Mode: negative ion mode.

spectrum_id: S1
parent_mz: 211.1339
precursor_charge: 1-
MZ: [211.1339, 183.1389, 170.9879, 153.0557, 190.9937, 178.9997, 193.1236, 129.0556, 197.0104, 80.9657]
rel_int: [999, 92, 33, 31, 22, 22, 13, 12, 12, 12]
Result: Ion formula C12H19O3-; adduct and structure open. May be an in-source fragment. Estimated probability 0.98.
Assigned peaks: m/z 129.0556 C6H9O3- (loss of C6H10) | m/z 153.0557 C8H9O3- (loss of C4H10) | m/z 183.1389 C11H19O2- (loss of CO) | m/z 193.1236 C12H17O2- (loss of H2O) | m/z 211.1339 C12H19O3- (precursor)

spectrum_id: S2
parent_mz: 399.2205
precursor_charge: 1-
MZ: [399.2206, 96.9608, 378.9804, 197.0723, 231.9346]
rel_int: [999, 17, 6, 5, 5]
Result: Ion C21H35O5S-, likely [M-H]- of C21H36O5S; structure open. Estimated probability 0.95.
Possible structures for C21H36O5S [M-H]- (probability): CC(OS(=O)(=O)O)C1CCC2C3CCC4CC(O)CCC4(C)C3CCC12C, p=13% | CC(O)C1CCC2C3CCC4CC(OS(=O)(=O)O)CCC4(C)C3CCC12C, p=12% | CC1CCC2C3CCC4CC(O)CCC4(C)C3CCC2(C)C1OS(=O)(=O)O, p=3% | something else, p=72%
Assigned peaks: m/z 96.9608 HO4S- | m/z 399.2206 C21H35O5S- (precursor)

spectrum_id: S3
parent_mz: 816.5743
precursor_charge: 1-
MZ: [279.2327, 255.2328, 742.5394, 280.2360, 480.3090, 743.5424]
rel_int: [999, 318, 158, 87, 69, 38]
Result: Fragments are those of a phosphatidylcholine. Mass fits PC 16:0_18:2, C42H80NO8P, as [M+CH3COO]-.
Assigned peaks: m/z 255.2328 C16H31O2- | m/z 279.2327 C18H31O2- | m/z 480.3090 C23H47NO7P- | m/z 742.5394 C41H77NO8P- (loss of C3H6O2)

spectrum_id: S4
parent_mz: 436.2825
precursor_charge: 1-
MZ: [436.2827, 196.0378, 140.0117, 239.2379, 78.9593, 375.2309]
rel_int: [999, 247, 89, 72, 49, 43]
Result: Ion formula C21H43NO6P-; adduct and structure open. Estimated probability 1.00.
Assigned peaks: m/z 78.9593 O3P- | m/z 140.0117 C2H7NO4P- | m/z 196.0378 C5H11NO5P- | m/z 239.2379 C16H31O- | m/z 375.2309 C19H36O5P- (loss of C2H7NO) | m/z 436.2827 C21H43NO6P- (precursor)

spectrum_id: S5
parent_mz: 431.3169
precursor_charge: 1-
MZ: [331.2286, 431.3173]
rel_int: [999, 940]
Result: Ion formula C27H43O4-; adduct and structure open. Estimated probability 0.96.
Assigned peaks: m/z 331.2286 C21H31O3- | m/z 431.3173 C27H43O4- (precursor)

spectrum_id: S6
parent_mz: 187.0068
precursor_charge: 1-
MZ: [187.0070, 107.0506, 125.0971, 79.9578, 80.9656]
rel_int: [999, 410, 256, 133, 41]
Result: Ion C7H7O4S-, likely [M-H]- of C7H8O4S; structure open. Estimated probability 1.00.
Possible structures for C7H8O4S [M-H]- (probability): o-cresol sulfate, Cc1ccccc1OS(=O)(=O)O, p=10% | p-Cresol sulfate, Cc1ccc(OS(=O)(=O)O)cc1, p=9% | (3-methylphenyl) hydrogen sulfate, Cc1cccc(OS(=O)(=O)O)c1, p=4% | something else, p=77%
Assigned peaks: m/z 80.9656 HO3S- | m/z 107.0506 C7H7O- (loss of SO3) | m/z 187.0070 C7H7O4S- (precursor)

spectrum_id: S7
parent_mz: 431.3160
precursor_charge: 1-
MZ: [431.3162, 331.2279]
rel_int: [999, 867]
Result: Ion formula C27H43O4-; adduct and structure open. Estimated probability 0.96.
Assigned peaks: m/z 331.2279 C21H31O3- | m/z 431.3162 C27H43O4- (precursor)

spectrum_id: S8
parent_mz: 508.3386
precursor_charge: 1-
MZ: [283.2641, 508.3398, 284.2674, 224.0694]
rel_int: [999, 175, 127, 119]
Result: Ion C25H51NO7P-, likely [M-H]- of C25H52NO7P; structure open. Class: Glycerophospholipids. Estimated probability 0.97.
Possible structures for C25H52NO7P [M-H]- (probability): CCCCCCCCCCCCCCCCCC(=O)OCC(O)COP(=O)(O)OCCN(C)C, p=47% | something else, p=53%
Assigned peaks: m/z 224.0694 C7H15NO5P- | m/z 283.2641 C18H35O2- | m/z 508.3398 C25H51NO7P- (precursor)
